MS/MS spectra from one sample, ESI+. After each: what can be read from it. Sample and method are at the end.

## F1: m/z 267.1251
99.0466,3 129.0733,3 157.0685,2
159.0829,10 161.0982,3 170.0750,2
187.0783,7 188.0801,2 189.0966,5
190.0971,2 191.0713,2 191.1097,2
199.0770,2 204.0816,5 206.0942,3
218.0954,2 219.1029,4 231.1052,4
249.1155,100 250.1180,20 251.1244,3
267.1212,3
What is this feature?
The ion is C14H19O5+. RT = 2.6 min.
Assigned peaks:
- 249.1155 = C14H17O4+
- 231.1052 = C14H15O3+
- 187.0783 = C12H11O2+
- 159.0829 = C11H11O+

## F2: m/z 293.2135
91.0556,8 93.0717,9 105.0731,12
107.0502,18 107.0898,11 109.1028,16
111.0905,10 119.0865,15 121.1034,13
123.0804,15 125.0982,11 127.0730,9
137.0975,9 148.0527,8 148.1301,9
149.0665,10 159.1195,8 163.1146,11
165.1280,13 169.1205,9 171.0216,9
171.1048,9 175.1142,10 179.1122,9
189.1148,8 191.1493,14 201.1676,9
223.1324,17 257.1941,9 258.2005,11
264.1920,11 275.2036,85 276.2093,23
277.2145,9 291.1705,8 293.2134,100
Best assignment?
The ion is C18H29O3+. RT = 4.9 min.
Assigned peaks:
- 293.2134 = precursor
- 275.2036 = C18H27O2+
- 257.1941 = C18H25O+
- 223.1324 = C13H19O3+
- 201.1676 = C15H21+
- 175.1142 = C12H15O+
- 171.1048 = C9H15O3+
- 165.1280 = C11H17O+
- 163.1146 = C11H15O+
- 159.1195 = C12H15+
- 137.0975 = C9H13O+
- 125.0982 = C8H13O+
- 123.0804 = C8H11O+
- 121.1034 = C9H13+
- 119.0865 = C9H11+
- 109.1028 = C8H13+
- 107.0502 = C7H7O+
- 93.0717 = C7H9+
- 91.0556 = C7H7+

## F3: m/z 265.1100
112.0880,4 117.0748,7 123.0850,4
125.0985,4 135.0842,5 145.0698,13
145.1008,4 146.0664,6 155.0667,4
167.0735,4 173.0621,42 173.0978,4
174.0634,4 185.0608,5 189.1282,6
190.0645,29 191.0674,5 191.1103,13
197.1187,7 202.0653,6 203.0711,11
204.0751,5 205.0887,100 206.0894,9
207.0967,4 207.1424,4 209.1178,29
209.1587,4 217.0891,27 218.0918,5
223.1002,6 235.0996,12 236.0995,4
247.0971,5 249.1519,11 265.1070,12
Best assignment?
The ion is C14H17O5+. RT = 3.1 min.
Assigned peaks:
- 265.1070 = precursor
- 247.0971 = C14H15O4+
- 235.0996 = C13H15O4+
- 223.1002 = C12H15O4+
- 217.0891 = C13H13O3+
- 209.1178 = C12H17O3+
- 205.0887 = C12H13O3+
- 203.0711 = C12H11O3+
- 191.1103 = C12H15O2+
- 185.0608 = C12H9O2+
- 173.0621 = C11H9O2+
- 167.0735 = C9H11O3+

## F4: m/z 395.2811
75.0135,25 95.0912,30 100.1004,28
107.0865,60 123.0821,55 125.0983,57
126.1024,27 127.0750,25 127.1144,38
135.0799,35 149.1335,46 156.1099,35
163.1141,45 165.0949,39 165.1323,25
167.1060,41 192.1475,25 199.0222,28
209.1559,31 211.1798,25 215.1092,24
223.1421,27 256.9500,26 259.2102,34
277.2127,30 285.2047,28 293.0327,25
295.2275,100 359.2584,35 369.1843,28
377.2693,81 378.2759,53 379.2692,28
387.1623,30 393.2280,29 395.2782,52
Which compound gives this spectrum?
Best ion formula, uncertain: C23H39O5+. RT = 4.6 min.
Assigned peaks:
- 395.2782 = precursor
- 377.2693 = C23H37O4+
- 359.2584 = C23H35O3+
- 295.2275 = C18H31O3+
- 259.2102 = C18H27O+
- 215.1092 = C14H15O2+
- 209.1559 = C13H21O2+
- 163.1141 = C11H15O+
- 149.1335 = C11H17+
- 135.0799 = C9H11O+
- 127.1144 = C8H15O+
- 127.0750 = C7H11O2+
- 125.0983 = C8H13O+
- 123.0821 = C8H11O+
- 107.0865 = C8H11+

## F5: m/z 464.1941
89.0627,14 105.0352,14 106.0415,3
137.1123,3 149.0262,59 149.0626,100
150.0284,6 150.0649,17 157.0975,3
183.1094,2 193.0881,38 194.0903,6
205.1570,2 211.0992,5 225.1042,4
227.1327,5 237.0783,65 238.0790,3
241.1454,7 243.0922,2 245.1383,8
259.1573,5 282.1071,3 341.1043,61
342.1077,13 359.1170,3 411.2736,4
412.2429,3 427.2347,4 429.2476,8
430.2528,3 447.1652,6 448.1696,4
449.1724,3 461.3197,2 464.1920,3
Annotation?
Likely formula C23H26O9 ([M+NH4]+, ion C23H30NO9+). RT = 4.6 min.
Ranked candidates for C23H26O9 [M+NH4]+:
- O=C(OCCOCCOC(=O)c1ccccc1C(=O)OCCOCCO)c1ccccc1 (in silico): 0.23
- not listed: 0.77
Assigned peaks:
- 464.1920 = precursor
- 447.1652 = C23H27O9+
- 259.1573 = C13H23O5+
- 245.1383 = C12H21O5+
- 241.1454 = C13H21O4+
- 237.0783 = C12H13O5+
- 211.0992 = C11H15O4+
- 193.0881 = C11H13O3+
- 149.0626 = C9H9O2+
- 149.0262 = C8H5O3+
- 105.0352 = C7H5O+

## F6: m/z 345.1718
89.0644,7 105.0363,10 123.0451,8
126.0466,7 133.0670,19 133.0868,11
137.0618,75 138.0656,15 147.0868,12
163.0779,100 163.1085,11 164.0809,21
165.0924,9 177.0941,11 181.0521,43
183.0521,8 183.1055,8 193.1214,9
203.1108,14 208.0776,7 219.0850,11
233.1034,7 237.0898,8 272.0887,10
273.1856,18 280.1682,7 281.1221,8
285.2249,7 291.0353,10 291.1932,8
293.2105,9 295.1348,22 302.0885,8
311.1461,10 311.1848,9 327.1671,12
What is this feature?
The ion is C20H25O5+. RT = 3.0 min.
Ranked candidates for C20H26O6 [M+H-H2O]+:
- Secoisolariciresinol, COc1cc(CC(CO)C(CO)Cc2ccc(O)c(OC)c2)ccc1O: 0.21
- not listed: 0.79
Assigned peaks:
- 295.1348 = C19H19O3+
- 281.1221 = C18H17O3+
- 273.1856 = C18H25O2+
- 181.0521 = C9H9O4+
- 177.0941 = C11H13O2+
- 165.0924 = C10H13O2+
- 163.0779 = C10H11O2+
- 137.0618 = C8H9O2+
- 133.0670 = C9H9O+
- 123.0451 = C7H7O2+

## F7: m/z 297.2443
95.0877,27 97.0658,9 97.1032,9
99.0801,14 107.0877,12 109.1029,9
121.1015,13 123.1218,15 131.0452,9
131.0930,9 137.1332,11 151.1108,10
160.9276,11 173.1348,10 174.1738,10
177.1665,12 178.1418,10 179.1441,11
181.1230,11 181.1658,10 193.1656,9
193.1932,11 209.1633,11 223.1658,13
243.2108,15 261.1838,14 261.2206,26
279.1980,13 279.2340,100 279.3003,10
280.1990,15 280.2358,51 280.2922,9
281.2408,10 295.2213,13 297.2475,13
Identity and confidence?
The ion is C18H33O3+. RT = 4.9 min.
Assigned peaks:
- 297.2475 = precursor
- 279.2340 = C18H31O2+
- 243.2108 = C18H27+
- 181.1230 = C11H17O2+
- 179.1441 = C12H19O+
- 177.1665 = C13H21+
- 137.1332 = C10H17+
- 121.1015 = C9H13+
- 109.1029 = C8H13+
- 107.0877 = C8H11+
- 99.0801 = C6H11O+
- 97.1032 = C7H13+
- 97.0658 = C6H9O+
- 95.0877 = C7H11+

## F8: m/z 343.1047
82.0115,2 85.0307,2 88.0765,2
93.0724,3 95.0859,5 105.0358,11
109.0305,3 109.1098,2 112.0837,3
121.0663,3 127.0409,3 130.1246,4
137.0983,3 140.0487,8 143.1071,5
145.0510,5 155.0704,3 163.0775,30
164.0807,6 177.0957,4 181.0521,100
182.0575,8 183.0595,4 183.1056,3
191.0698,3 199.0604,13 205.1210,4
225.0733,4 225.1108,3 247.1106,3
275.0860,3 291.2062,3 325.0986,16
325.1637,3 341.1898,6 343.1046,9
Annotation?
The ion is C15H19O9+. RT = 2.8 min.
Assigned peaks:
- 343.1046 = precursor
- 199.0604 = C9H11O5+
- 181.0521 = C9H9O4+
- 163.0775 = C10H11O2+
- 145.0510 = C6H9O4+
- 143.1071 = C8H15O2+
- 105.0358 = C7H5O+
- 95.0859 = C7H11+

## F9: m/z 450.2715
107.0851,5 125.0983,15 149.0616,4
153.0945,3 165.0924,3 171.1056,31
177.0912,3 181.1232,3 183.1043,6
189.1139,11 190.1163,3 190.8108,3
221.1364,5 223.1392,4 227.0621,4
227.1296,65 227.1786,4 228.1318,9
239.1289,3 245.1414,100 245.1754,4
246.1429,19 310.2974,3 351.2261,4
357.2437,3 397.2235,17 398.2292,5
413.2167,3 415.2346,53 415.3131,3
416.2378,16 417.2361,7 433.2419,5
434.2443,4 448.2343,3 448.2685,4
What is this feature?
The ion is C21H40NO9+. RT = 4.3 min.
Assigned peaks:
- 415.2346 = C21H35O8+
- 397.2235 = C21H33O7+
- 245.1754 = C13H25O4+
- 245.1414 = C12H21O5+
- 227.1296 = C12H19O4+
- 221.1364 = C17H17+
- 189.1139 = C9H17O4+
- 183.1043 = C10H15O3+
- 125.0983 = C8H13O+
- 107.0851 = C8H11+

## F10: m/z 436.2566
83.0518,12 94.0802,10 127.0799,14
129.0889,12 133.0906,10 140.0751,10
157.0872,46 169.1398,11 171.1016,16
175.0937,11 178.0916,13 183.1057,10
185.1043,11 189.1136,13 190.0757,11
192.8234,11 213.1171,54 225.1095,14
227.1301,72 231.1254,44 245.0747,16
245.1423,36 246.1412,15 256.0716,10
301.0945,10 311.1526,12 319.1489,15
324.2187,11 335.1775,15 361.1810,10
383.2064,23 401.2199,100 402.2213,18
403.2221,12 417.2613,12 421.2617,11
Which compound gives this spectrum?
The ion is C20H38NO9+. RT = 4.1 min.
Assigned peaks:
- 401.2199 = C20H33O8+
- 383.2064 = C20H31O7+
- 324.2187 = C18H30NO4+
- 245.1423 = C12H21O5+
- 231.1254 = C11H19O5+
- 227.1301 = C12H19O4+
- 189.1136 = C9H17O4+
- 171.1016 = C9H15O3+
- 157.0872 = C8H13O3+

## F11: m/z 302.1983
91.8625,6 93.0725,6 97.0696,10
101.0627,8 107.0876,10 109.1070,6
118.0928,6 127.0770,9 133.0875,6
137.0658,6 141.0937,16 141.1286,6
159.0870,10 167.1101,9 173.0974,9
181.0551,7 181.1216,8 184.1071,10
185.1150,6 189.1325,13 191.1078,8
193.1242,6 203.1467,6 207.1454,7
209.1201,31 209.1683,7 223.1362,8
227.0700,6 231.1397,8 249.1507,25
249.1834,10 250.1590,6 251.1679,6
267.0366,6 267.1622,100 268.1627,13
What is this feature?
The ion is C15H28NO5+. RT = 3.1 min.
Assigned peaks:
- 267.1622 = C15H23O4+
- 249.1507 = C15H21O3+
- 231.1397 = C15H19O2+
- 223.1362 = C13H19O3+
- 209.1201 = C12H17O3+
- 203.1467 = C14H19O+
- 193.1242 = C12H17O2+
- 191.1078 = C12H15O2+
- 173.0974 = C12H13O+
- 141.1286 = C9H17O+
- 141.0937 = C8H13O2+
- 133.0875 = C6H13O3+
- 127.0770 = C7H11O2+
- 107.0876 = C8H11+

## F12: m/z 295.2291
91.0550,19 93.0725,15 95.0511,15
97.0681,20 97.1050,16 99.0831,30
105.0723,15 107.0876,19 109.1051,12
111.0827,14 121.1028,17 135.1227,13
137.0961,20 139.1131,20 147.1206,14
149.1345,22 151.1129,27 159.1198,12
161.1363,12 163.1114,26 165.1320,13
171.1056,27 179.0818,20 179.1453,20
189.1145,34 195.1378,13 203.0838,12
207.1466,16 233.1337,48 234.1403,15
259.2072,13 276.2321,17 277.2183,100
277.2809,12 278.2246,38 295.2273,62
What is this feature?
The ion is C18H31O3+. RT = 4.2 min.
Assigned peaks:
- 295.2273 = precursor
- 277.2183 = C18H29O2+
- 259.2072 = C18H27O+
- 195.1378 = C12H19O2+
- 179.1453 = C12H19O+
- 163.1114 = C11H15O+
- 159.1198 = C12H15+
- 151.1129 = C10H15O+
- 149.1345 = C11H17+
- 139.1131 = C9H15O+
- 137.0961 = C9H13O+
- 121.1028 = C9H13+
- 111.0827 = C7H11O+
- 107.0876 = C8H11+
- 105.0723 = C8H9+
- 95.0511 = C6H7O+
- 91.0550 = C7H7+

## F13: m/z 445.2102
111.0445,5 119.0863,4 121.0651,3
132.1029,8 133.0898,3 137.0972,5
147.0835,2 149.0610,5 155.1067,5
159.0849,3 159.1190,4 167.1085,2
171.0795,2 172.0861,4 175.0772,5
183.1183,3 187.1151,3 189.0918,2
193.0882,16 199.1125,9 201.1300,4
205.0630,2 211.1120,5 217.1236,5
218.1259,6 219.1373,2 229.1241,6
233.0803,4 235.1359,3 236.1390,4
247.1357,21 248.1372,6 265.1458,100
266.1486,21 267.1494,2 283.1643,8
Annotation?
[M+H]+ of C21H32O10; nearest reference CC(C=CC1(O)C2(C)COC1(C)CC(OC1OC(CO)C(O)C(O)C1O)C2)=CC(=O)O, or a close isomer. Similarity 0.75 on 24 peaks. RT = 2.4 min.
Assigned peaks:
- 265.1458 = C15H21O4+
- 247.1357 = C15H19O3+
- 229.1241 = C15H17O2+
- 217.1236 = C14H17O2+
- 211.1120 = C15H15O+
- 201.1300 = C14H17O+
- 199.1125 = C14H15O+
- 193.0882 = C11H13O3+
- 189.0918 = C12H13O2+
- 187.1151 = C13H15O+
- 183.1183 = C14H15+
- 175.0772 = C11H11O2+
- 159.1190 = C12H15+
- 121.0651 = C8H9O+
- 119.0863 = C9H11+
- 111.0445 = C6H7O2+

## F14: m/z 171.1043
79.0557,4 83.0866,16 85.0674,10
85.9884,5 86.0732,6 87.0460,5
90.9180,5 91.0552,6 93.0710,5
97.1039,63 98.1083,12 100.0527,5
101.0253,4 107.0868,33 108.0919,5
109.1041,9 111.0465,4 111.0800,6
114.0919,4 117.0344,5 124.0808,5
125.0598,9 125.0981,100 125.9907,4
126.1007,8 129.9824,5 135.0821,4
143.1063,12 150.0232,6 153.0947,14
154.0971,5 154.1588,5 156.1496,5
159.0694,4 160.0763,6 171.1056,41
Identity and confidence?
The ion is C9H15O3+. May be an in-source fragment. RT = 3.1 min.
Assigned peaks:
- 143.1063 = C8H15O2+
- 135.0821 = C9H11O+
- 125.0981 = C8H13O+
- 125.0598 = C7H9O2+
- 111.0800 = C7H11O+
- 111.0465 = C6H7O2+
- 107.0868 = C8H11+
- 101.0253 = C4H5O3+
- 93.0710 = C7H9+
- 91.0552 = C7H7+
- 87.0460 = C4H7O2+
- 83.0866 = C6H11+
- 79.0557 = C6H7+

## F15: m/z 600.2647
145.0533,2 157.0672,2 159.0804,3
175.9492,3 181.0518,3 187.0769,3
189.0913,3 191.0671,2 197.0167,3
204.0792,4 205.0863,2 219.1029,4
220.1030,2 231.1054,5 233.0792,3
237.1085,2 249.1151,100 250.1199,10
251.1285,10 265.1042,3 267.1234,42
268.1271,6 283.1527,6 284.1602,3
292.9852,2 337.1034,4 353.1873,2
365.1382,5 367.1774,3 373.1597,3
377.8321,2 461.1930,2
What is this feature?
Level 3: C28H38O13 | [M+NH4]+ | Lyoniresinol 9'-glucoside or isomer | COc1cc(C2c3c(cc(OC)c(O)c3OC)CC(CO)C2COC2OC(CO)C(O)C(O)C2O)cc(OC)c1O Alternative with the same formula: COc1cc(C2c3c(cc(OC)c(O)c3OC)CC(COC3OC(CO)C(O)C(O)C3O)C2CO)cc(OC)c1O. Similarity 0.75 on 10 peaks. RT = 2.6 min.
Assigned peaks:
- 267.1234 = C14H19O5+
- 251.1285 = C14H19O4+
- 249.1151 = C14H17O4+
- 231.1054 = C14H15O3+
- 219.1029 = C13H15O3+
- 189.0913 = C12H13O2+
- 187.0769 = C12H11O2+
- 159.0804 = C11H11O+

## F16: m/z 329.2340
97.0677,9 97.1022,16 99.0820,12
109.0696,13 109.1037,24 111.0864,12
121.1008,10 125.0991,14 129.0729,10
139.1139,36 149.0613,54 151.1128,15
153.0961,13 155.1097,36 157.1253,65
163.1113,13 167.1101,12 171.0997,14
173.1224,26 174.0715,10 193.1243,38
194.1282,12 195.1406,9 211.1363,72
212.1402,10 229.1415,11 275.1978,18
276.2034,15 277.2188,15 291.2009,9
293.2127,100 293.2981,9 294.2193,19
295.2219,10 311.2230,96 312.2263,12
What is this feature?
Likely formula C18H32O5 ([M+H]+, ion C18H33O5+). RT = 4.5 min.
Assigned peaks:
- 311.2230 = C18H31O4+
- 293.2127 = C18H29O3+
- 211.1363 = C12H19O3+
- 195.1406 = C12H19O2+
- 157.1253 = C9H17O2+
- 155.1097 = C9H15O2+
- 151.1128 = C10H15O+
- 149.0613 = C9H9O2+
- 139.1139 = C9H15O+
- 121.1008 = C9H13+
- 109.1037 = C8H13+
- 99.0820 = C6H11O+
- 97.1022 = C7H13+

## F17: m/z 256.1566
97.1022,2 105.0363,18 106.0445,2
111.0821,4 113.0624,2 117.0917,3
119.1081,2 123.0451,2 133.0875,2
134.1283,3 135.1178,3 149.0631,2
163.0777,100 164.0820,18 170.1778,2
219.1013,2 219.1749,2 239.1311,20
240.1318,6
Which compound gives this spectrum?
Likely formula C13H18O4 ([M+NH4]+, ion C13H22NO4+). RT = 4.0 min.
Assigned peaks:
- 239.1311 = C13H19O4+
- 163.0777 = C10H11O2+
- 111.0821 = C7H11O+

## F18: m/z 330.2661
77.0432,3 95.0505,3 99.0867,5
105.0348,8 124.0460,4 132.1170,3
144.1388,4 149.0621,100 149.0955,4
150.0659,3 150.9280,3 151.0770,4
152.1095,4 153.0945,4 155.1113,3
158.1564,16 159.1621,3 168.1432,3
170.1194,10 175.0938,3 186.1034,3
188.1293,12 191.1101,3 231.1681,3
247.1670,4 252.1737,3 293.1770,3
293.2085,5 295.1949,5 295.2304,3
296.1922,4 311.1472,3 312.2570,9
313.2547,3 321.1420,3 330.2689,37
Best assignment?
Best ion formula, uncertain: C18H36NO4+. RT = 4.0 min.
Assigned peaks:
- 330.2689 = precursor
- 312.2570 = C18H34NO3+
- 188.1293 = C9H18NO3+
- 170.1194 = C9H16NO2+
- 158.1564 = C9H20NO+
- 152.1095 = C9H14NO+
- 151.0770 = C9H11O2+
- 149.0621 = C9H9O2+
- 105.0348 = C7H5O+

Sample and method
Organism or sample type: Homo sapiens
MS platform: maXis
Preparation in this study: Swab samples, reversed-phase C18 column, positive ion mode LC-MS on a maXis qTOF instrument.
Material: swab, eye
Method: C18 column, positive mode, maXis
Data set: Surferbiome Morocco
Keywords: surferbiome, americangut
